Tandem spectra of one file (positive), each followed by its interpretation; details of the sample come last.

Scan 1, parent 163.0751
55.0542 (0.09) [C4H7+ (loss of C6H4O2)]
57.0700 (0.19)
73.0645 (0.04)
84.9596 (0.29)
85.0646 (0.07)
89.0595 (0.28)
100.9667 (0.04)
101.9642 (0.05)
105.0333 (0.62) [C7H5O+ (loss of C3H6O)]
117.0697 (0.12) [C9H9+ (loss of CH2O2)]
121.0646 (0.25) [C8H9O+ (loss of C2H2O)]
131.0489 (0.12) [C9H7O+ (loss of CH4O)]
145.0646 (1.00) [C10H9O+ (loss of H2O)]
163.0751 (0.60) [C10H11O2+ precursor]
Identity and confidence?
Composition C10H11O2+; not identified further. Retention time: 2.1 min.

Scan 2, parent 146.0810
59.0490 (0.09) [C3H7O+ (loss of C3H5NO2)]
81.0696 (0.08)
82.0650 (0.14) [C5H8N+ (loss of CH2O2 + H2O)]
83.0490 (0.27) [C5H7O+ (loss of CH5NO2)]
96.9609 (0.21)
100.0755 (0.98) [C5H10NO+ (loss of CH2O2)]
103.9553 (0.13)
104.0080 (0.13)
105.9536 (0.17)
111.0438 (0.09) [C6H7O2+ (loss of H2O + NH3)]
122.0189 (0.15)
124.0147 (0.12)
128.9503 (0.22)
146.0809 (1.00) [C6H12NO3+ precursor]
What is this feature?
Likely formula C6H11NO3 ([M+H]+, ion C6H12NO3+). Likely class: Carboxylic acids and derivatives. Retention time: 2.2 min.

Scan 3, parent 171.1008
69.0698 (0.17) [C5H9+ (loss of C4H6O3)]
79.0541 (0.47) [C6H7+ (loss of C3H8O3)]
81.0697 (0.62) [C6H9+ (loss of C3H6O3)]
91.0541 (0.33) [C7H7+ (loss of C2H8O3)]
93.0696 (0.28) [C7H9+ (loss of C2H6O3)]
95.0851 (0.25) [C7H11+ (loss of C2H4O3)]
105.0698 (0.66) [C8H9+ (loss of CH6O3)]
107.0853 (0.75) [C8H11+ (loss of CH2O2 + H2O)]
109.0646 (0.92) [C7H9O+ (loss of C2H6O2)]
130.9662 (0.48)
135.0802 (1.00) [C9H11O+ (loss of 2 H2O)]
153.0186 (0.21)
153.0907 (0.79) [C9H13O2+ (loss of H2O)]
171.0988 (0.32)
What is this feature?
Composition C9H15O3+; not identified further. Retention time: 2.2 min.

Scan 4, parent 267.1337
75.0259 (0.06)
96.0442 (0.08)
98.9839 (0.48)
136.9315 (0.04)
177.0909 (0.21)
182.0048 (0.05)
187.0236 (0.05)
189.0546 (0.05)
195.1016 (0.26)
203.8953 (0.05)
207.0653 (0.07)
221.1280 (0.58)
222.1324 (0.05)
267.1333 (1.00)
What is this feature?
Unassigned. Retention time: 2.2 min.

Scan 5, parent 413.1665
70.0650 (0.32) [C4H8N+]
84.0443 (0.10) [C4H6NO+]
116.0705 (1.00) [C5H10NO2+]
120.9317 (0.05)
173.0918 (0.96) [C7H13N2O3+]
241.0812 (0.07) [C10H13N2O5+ (loss of C7H12N2O3)]
254.8364 (0.04)
287.2718 (0.05)
293.8376 (0.05)
Best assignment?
Likely formula C17H24N4O8 ([M+H]+, ion C17H25N4O8+). Retention time: 2.3 min.

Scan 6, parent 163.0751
55.0543 (0.10) [C4H7+ (loss of C6H4O2)]
57.0702 (0.16)
84.9596 (0.38)
89.0597 (0.26)
100.9670 (0.05)
101.9643 (0.09)
102.0370 (0.04)
105.0335 (0.66) [C7H5O+ (loss of C3H6O)]
117.0697 (0.20) [C9H9+ (loss of CH2O2)]
121.0646 (0.33) [C8H9O+ (loss of C2H2O)]
131.0491 (0.09) [C9H7O+ (loss of CH4O)]
145.0647 (1.00) [C10H9O+ (loss of H2O)]
146.0682 (0.10)
163.0752 (0.62) [C10H11O2+ precursor]
What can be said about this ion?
Composition C10H11O2+; not identified further. May be an in-source fragment. Retention time: 2.3 min.

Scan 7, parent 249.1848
114.0913 (0.04)
118.0775 (0.28)
133.0647 (0.03)
133.1012 (0.03)
160.1245 (0.08)
161.0959 (1.00) [C11H13O+ (loss of C5H12O)]
162.0987 (0.06)
176.1196 (0.07)
What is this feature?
Composition C16H25O2+; not identified further. May be an in-source fragment. Retention time: 2.3 min.

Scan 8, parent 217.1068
69.0699 (0.14) [C5H9+ (loss of C5H8O5)]
83.0490 (0.21) [C5H7O+ (loss of C5H10O4)]
89.0597 (0.06) [C4H9O2+ (loss of C6H8O3)]
96.9607 (0.05)
101.0596 (0.11) [C5H9O2+ (loss of C5H8O3)]
111.0439 (0.51) [C6H7O2+ (loss of C4H10O3)]
111.1165 (0.10) [C8H15+ (loss of C2H2O5)]
127.9792 (0.05)
135.9260 (0.05)
137.0595 (0.10) [C8H9O2+ (loss of C2H8O3)]
155.0701 (1.00) [C8H11O3+ (loss of C2H6O2)]
173.0807 (0.83) [C8H13O4+ (loss of C2H4O)]
199.0959 (0.08) [C10H15O4+ (loss of H2O)]
217.1066 (0.56) [C10H17O5+ precursor]
Annotation?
Composition C10H17O5+; not identified further. Retention time: 2.4 min.

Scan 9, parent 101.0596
55.0545 (0.81) [C4H7+ (loss of CH2O2)]
56.0496 (0.09)
56.9650 (0.58)
59.0493 (0.39) [C3H7O+ (loss of C2H2O)]
59.0604 (0.12)
61.0074 (0.20)
70.0125 (0.21)
74.0598 (0.12)
74.0964 (0.26)
79.0177 (0.09)
79.9965 (0.10)
83.0489 (1.00) [C5H7O+ (loss of H2O)]
83.0854 (0.30)
101.0595 (0.37) [C5H9O2+ precursor]
Annotation?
Composition C5H9O2+; not identified further. May be an in-source fragment. Retention time: 2.4 min.

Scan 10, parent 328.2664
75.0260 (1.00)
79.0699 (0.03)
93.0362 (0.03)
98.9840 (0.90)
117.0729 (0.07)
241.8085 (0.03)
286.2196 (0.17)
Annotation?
Unassigned. Retention time: 2.4 min.

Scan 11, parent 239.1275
59.0494 (0.29) [C3H7O+ (loss of C10H12O3)]
89.0595 (0.03)
91.0543 (0.06) [C7H7+ (loss of C6H12O4)]
105.0334 (1.00) [C7H5O+ (loss of C6H14O3)]
149.0593 (0.05) [C9H9O2+ (loss of C4H10O2)]
162.9687 (0.04)
163.0755 (0.75) [C10H11O2+ (loss of C3H8O2)]
194.0804 (0.05)
209.0464 (0.03)
Annotation?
Likely formula C13H18O4 ([M+H]+, ion C13H19O4+). Retention time: 2.5 min.
Possible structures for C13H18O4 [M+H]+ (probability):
  2-[2-(2-methoxyethoxy)ethoxy]-1-phenylethanone, COCCOCCOCC(=O)c1ccccc1 0.14
  1-(2-hydroxypropoxy)propan-2-yl benzoate, CC(O)COCC(C)OC(=O)c1ccccc1 0.09
  none of these 0.77

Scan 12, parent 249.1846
114.0909 (0.03)
118.0776 (0.25)
133.0648 (0.03)
133.1007 (0.03)
160.1246 (0.07)
161.0958 (1.00) [C11H13O+ (loss of C5H12O)]
162.0993 (0.07)
176.1194 (0.07)
219.0650 (0.11)
What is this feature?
Composition C16H25O2+; not identified further. May be an in-source fragment. Retention time: 2.5 min.

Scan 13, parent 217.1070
69.0699 (0.13) [C5H9+ (loss of C5H8O5)]
72.9369 (0.05)
83.0490 (0.22) [C5H7O+ (loss of C5H10O4)]
89.0594 (0.05) [C4H9O2+ (loss of C6H8O3)]
101.0596 (0.10) [C5H9O2+ (loss of C5H8O3)]
111.0440 (0.47) [C6H7O2+ (loss of C4H10O3)]
111.1168 (0.07) [C8H15+ (loss of C2H2O5)]
128.9505 (0.05)
129.0694 (0.05)
155.0701 (1.00) [C8H11O3+ (loss of C2H6O2)]
156.0736 (0.05)
173.0806 (0.77) [C8H13O4+ (loss of C2H4O)]
199.0960 (0.08) [C10H15O4+ (loss of H2O)]
217.1065 (0.58) [C10H17O5+ precursor]
Annotation?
Composition C10H17O5+; not identified further. Retention time: 2.5 min.

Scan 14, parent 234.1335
100.1119 (0.09)
101.0597 (0.07) [C5H9O2+ (loss of C5H11NO3)]
107.0489 (0.18) [C7H7O+ (loss of C3H13NO4)]
111.0440 (0.18) [C6H7O2+ (loss of C4H13NO3)]
136.0757 (0.24)
144.9943 (0.08)
155.0699 (0.41) [C8H11O3+ (loss of C2H9NO2)]
163.0052 (0.08)
173.0806 (0.53) [C8H13O4+ (loss of C2H7NO)]
189.0207 (0.26)
199.0966 (0.08) [C10H15O4+ (loss of H2O + NH3)]
207.0310 (0.11)
217.1066 (1.00) [C10H17O5+ (loss of NH3)]
218.1108 (0.07)
Identity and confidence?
Composition C10H20NO5+; not identified further. Retention time: 2.5 min.

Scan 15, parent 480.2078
57.0337 (0.10)
69.0335 (0.08) [C4H5O+]
71.0490 (0.55) [C4H7O+]
83.0488 (0.09) [C5H7O+]
85.0284 (1.00) [C4H5O2+]
97.0283 (0.09) [C5H5O2+]
111.0442 (0.09) [C6H7O2+]
129.0545 (0.49) [C6H9O3+]
137.0598 (0.35) [C8H9O2+]
149.0600 (0.07)
151.0756 (0.07)
179.0707 (0.20) [C10H11O3+]
221.0808 (0.06) [C12H13O4+]
438.8094 (0.06)
Which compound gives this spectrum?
[M+NH4]+ of C20H30O12. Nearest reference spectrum Verbasoside, CC1OC(OC2C(O)C(CO)OC(OCCc3ccc(O)c(O)c3)C2O)C(O)C(O)C1O; the fit is partial, so an isomer is as likely. Retention time: 2.6 min.

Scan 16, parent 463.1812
57.0336 (0.16) [C3H5O+]
69.0334 (0.25) [C4H5O+]
71.0492 (0.44) [C4H7O+]
73.0465 (0.18)
83.0489 (0.05) [C5H7O+]
85.0284 (1.00) [C4H5O2+]
97.0279 (0.06) [C5H5O2+]
129.0543 (0.20) [C6H9O3+]
137.0595 (0.35) [C8H9O2+]
151.0752 (0.08) [C9H11O2+]
179.0700 (0.21) [C10H11O3+]
191.0708 (0.05) [C11H11O3+]
247.0978 (0.09) [C14H15O4+]
341.0159 (0.06)
What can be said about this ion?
Likely formula C20H30O12 ([M+H]+, ion C20H31O12+). Retention time: 2.6 min.

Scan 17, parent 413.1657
55.0304 (0.03)
59.9695 (0.03)
70.0652 (0.37) [C4H8N+]
84.0442 (0.21) [C4H6NO+]
116.0705 (1.00) [C5H10NO2+]
142.0495 (0.05) [C6H8NO3+]
173.0924 (0.25) [C7H13N2O3+]
225.0871 (0.05) [C10H13N2O4+ (loss of C7H12N2O4)]
What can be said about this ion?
Likely formula C17H24N4O8 ([M+H]+, ion C17H25N4O8+). Likely class: Polypeptides. Retention time: 2.6 min.

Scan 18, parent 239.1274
59.0493 (0.28) [C3H7O+ (loss of C10H12O3)]
73.0281 (0.05) [C3H5O2+ (loss of C10H14O2)]
89.0597 (0.04) [C4H9O2+ (loss of C9H10O2)]
91.0539 (0.04) [C7H7+ (loss of C6H12O4)]
95.0663 (0.03)
95.0852 (0.05) [C7H11+ (loss of C6H8O4)]
105.0333 (1.00) [C7H5O+ (loss of C6H14O3)]
119.0853 (0.03)
149.0594 (0.06) [C9H9O2+ (loss of C4H10O2)]
163.0750 (0.81) [C10H11O2+ (loss of C3H8O2)]
184.1820 (0.03)
194.0813 (0.04)
What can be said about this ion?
Likely formula C13H18O4 ([M+H]+, ion C13H19O4+). Retention time: 2.7 min.
Possible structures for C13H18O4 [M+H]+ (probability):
  2-[2-(2-methoxyethoxy)ethoxy]-1-phenylethanone, COCCOCCOCC(=O)c1ccccc1 0.14
  1-(2-hydroxypropoxy)propan-2-yl benzoate, CC(O)COCC(C)OC(=O)c1ccccc1 0.09
  none of these 0.77

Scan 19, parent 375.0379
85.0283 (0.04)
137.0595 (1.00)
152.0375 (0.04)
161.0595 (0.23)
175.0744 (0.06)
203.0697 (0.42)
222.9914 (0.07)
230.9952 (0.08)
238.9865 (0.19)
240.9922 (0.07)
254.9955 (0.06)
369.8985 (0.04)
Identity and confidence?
Not annotated. Retention time: 2.7 min.

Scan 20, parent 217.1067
55.0542 (0.05) [C4H7+ (loss of C6H10O5)]
69.0698 (0.12) [C5H9+ (loss of C5H8O5)]
83.0490 (0.21) [C5H7O+ (loss of C5H10O4)]
96.9606 (0.05)
101.0595 (0.11) [C5H9O2+ (loss of C5H8O3)]
111.0438 (0.49) [C6H7O2+ (loss of C4H10O3)]
111.1166 (0.08) [C8H15+ (loss of C2H2O5)]
129.0695 (0.05)
155.0699 (1.00) [C8H11O3+ (loss of C2H6O2)]
156.0732 (0.05)
173.0805 (0.78) [C8H13O4+ (loss of C2H4O)]
174.0837 (0.05)
199.0963 (0.06) [C10H15O4+ (loss of H2O)]
217.1063 (0.54) [C10H17O5+ precursor]
What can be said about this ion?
Composition C10H17O5+; not identified further. Retention time: 2.7 min.

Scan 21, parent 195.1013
81.0334 (0.79) [C5H5O+ (loss of C6H10O2)]
85.9453 (0.14)
89.0596 (0.33)
108.9613 (0.12)
109.0284 (0.20) [C6H5O2+ (loss of C5H10O)]
109.9585 (0.20)
113.9403 (0.22)
113.9637 (0.15)
121.0648 (0.12) [C8H9O+ (loss of C3H6O2)]
135.0443 (0.18) [C8H7O2+ (loss of C3H8O)]
149.0599 (0.13) [C9H9O2+ (loss of C2H6O)]
163.0752 (1.00) [C10H11O2+ (loss of CH4O)]
177.0908 (0.37) [C11H13O2+ (loss of H2O)]
177.1636 (0.22)
Identity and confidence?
Likely formula C11H14O3 ([M+H]+, ion C11H15O3+). Retention time: 2.7 min.

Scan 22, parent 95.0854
55.0545 (0.07) [C4H7+ (loss of C3H4)]
65.0387 (0.07) [C5H5+ (loss of C2H6)]
67.0543 (0.76) [C5H7+ (loss of C2H4)]
68.0495 (0.39)
77.0228 (0.07)
77.0385 (0.07)
79.0213 (0.05)
93.0699 (0.10)
95.0854 (1.00) [C7H11+ precursor]
What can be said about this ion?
Composition C7H11+; not identified further. Retention time: 2.7 min.

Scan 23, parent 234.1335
83.0487 (0.07) [C5H7O+ (loss of C5H13NO4)]
100.1118 (0.09)
107.0490 (0.09) [C7H7O+ (loss of C3H13NO4)]
111.0439 (0.24) [C6H7O2+ (loss of C4H13NO3)]
136.0755 (0.10)
155.0701 (0.42) [C8H11O3+ (loss of C2H9NO2)]
163.0052 (0.11)
173.0807 (0.62) [C8H13O4+ (loss of C2H7NO)]
187.0752 (0.37)
189.0209 (0.28)
199.0962 (0.11) [C10H15O4+ (loss of H2O + NH3)]
207.0310 (0.13)
217.1067 (1.00) [C10H17O5+ (loss of NH3)]
218.1100 (0.09)
Annotation?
Composition C10H20NO5+; not identified further. Retention time: 2.7 min.

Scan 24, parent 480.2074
57.0337 (0.06) [C3H5O+]
69.0335 (0.14) [C4H5O+]
71.0491 (0.56) [C4H7O+]
83.0491 (0.16) [C5H7O+]
85.0283 (1.00) [C4H5O2+]
97.0284 (0.08) [C5H5O2+]
111.0439 (0.07) [C6H7O2+]
129.0545 (0.31) [C6H9O3+]
137.0596 (0.39) [C8H9O2+]
151.0753 (0.09) [C9H11O2+]
179.0701 (0.18) [C10H11O3+]
203.0701 (0.07) [C12H11O3+]
221.0807 (0.08) [C12H13O4+]
247.0963 (0.11) [C14H15O4+]
What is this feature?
C20H30O12, seen as [M+NH4]+. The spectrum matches Verbasoside, CC1OC(OC2C(O)C(CO)OC(OCCc3ccc(O)c(O)c3)C2O)C(O)C(O)C1O (MSI level 2). Stereochemistry is not determined. Retention time: 2.7 min.

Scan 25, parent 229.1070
95.0857 (0.06) [C7H11+ (loss of C4H6O5)]
96.9607 (0.06)
101.9645 (0.09)
111.0438 (0.07) [C6H7O2+ (loss of C5H10O3)]
123.0439 (0.19) [C7H7O2+ (loss of C4H10O3)]
125.0595 (0.24) [C7H9O2+ (loss of C4H8O3)]
128.9506 (0.06)
137.0595 (1.00) [C8H9O2+ (loss of C3H8O3)]
140.0470 (0.17)
145.9299 (0.24)
145.9548 (0.06)
149.0593 (0.08) [C9H9O2+ (loss of C2H8O3)]
163.9402 (0.23)
197.0446 (0.09)
Annotation?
Likely formula C11H16O5 ([M+H]+, ion C11H17O5+). Retention time: 2.8 min.

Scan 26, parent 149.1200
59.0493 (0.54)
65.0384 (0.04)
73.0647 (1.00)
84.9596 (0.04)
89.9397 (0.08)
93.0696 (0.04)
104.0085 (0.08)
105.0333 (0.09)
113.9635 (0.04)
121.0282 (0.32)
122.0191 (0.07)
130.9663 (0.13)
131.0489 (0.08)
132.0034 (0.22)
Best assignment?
No confident match or formula. Retention time: 2.8 min.

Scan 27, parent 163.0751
55.0542 (0.09) [C4H7+ (loss of C6H4O2)]
57.0701 (0.21)
84.9595 (0.27)
89.0595 (0.31)
101.9645 (0.10)
103.0541 (0.24) [C8H7+ (loss of C2H4O2)]
105.0334 (0.68) [C7H5O+ (loss of C3H6O)]
117.0697 (0.13) [C9H9+ (loss of CH2O2)]
121.0647 (0.28) [C8H9O+ (loss of C2H2O)]
131.0490 (0.76) [C9H7O+ (loss of CH4O)]
135.0440 (0.09) [C8H7O2+ (loss of C2H4)]
145.0647 (1.00) [C10H9O+ (loss of H2O)]
146.0679 (0.08)
163.0752 (0.68) [C10H11O2+ precursor]
Best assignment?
Composition C10H11O2+; not identified further. May be an in-source fragment. Retention time: 2.8 min.

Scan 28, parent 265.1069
69.0336 (0.91) [C4H5O+ (loss of C10H12O4)]
111.0438 (0.09) [C6H7O2+ (loss of C8H10O3)]
121.0649 (0.11) [C8H9O+ (loss of C6H8O4)]
131.0494 (0.10) [C9H7O+ (loss of C5H10O4)]
137.0598 (0.10) [C8H9O2+ (loss of C6H8O3)]
149.0596 (1.00) [C9H9O2+ (loss of C5H8O3)]
151.0394 (0.08) [C8H7O3+ (loss of C6H10O2)]
165.0542 (0.08) [C9H9O3+ (loss of C5H8O2)]
167.0706 (0.43) [C9H11O3+ (loss of C5H6O2)]
177.0544 (0.32) [C10H9O3+ (loss of C4H8O2)]
177.0905 (0.48) [C11H13O2+ (loss of C3H4O3)]
189.0548 (0.09) [C11H9O3+ (loss of C3H8O2)]
229.0864 (0.08) [C14H13O3+ (loss of 2 H2O)]
247.0960 (0.11) [C14H15O4+ (loss of H2O)]
What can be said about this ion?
Composition C14H17O5+; not identified further. Retention time: 2.8 min.

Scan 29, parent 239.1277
59.0494 (0.32) [C3H7O+ (loss of C10H12O3)]
89.0596 (0.04) [C4H9O2+ (loss of C9H10O2)]
91.0541 (0.05) [C7H7+ (loss of C6H12O4)]
105.0334 (1.00) [C7H5O+ (loss of C6H14O3)]
106.0366 (0.05)
109.1011 (0.05) [C8H13+ (loss of C5H6O4)]
119.0858 (0.05) [C9H11+ (loss of C4H8O4)]
140.0343 (0.07)
149.0597 (0.11) [C9H9O2+ (loss of C4H10O2)]
162.9690 (0.05)
163.0752 (0.82) [C10H11O2+ (loss of C3H8O2)]
164.0782 (0.05)
177.0551 (0.12) [C10H9O3+ (loss of C3H10O)]
221.0842 (0.04)
Annotation?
Likely formula C13H18O4 ([M+H]+, ion C13H19O4+). Retention time: 2.8 min.
Possible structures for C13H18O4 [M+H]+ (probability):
  2-[2-(2-methoxyethoxy)ethoxy]-1-phenylethanone, COCCOCCOCC(=O)c1ccccc1 0.14
  1-(2-hydroxypropoxy)propan-2-yl benzoate, CC(O)COCC(C)OC(=O)c1ccccc1 0.09
  none of these 0.77

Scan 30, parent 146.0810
71.0491 (0.23) [C4H7O+ (loss of C2H5NO2)]
81.0697 (0.22)
82.0649 (0.18) [C5H8N+ (loss of CH2O2 + H2O)]
83.0490 (0.18) [C5H7O+ (loss of CH5NO2)]
85.0283 (0.18) [C4H5O2+ (loss of C2H7NO)]
96.9607 (0.21)
100.0755 (1.00) [C5H10NO+ (loss of CH2O2)]
103.9557 (0.14)
104.0087 (0.12)
105.9538 (0.28)
122.0191 (0.12)
124.0148 (0.13)
128.9505 (0.27)
146.0809 (0.87) [C6H12NO3+ precursor]
What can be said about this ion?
Likely formula C6H11NO3 ([M+H]+, ion C6H12NO3+). Retention time: 2.9 min.

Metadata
Organisms in the study include: Bacteria, Fungi
Acquired on: Q Exactive Plus
Run details: method: reverse phase LC-MS/MS, Q Exactive Plus; material: wood shavings extract; extract: 50% methanol soak
Project: Chemical composition of material extractives influences microbial growth and dynamics on wetted wood materials
Tags: metabolomics, built environment, wood
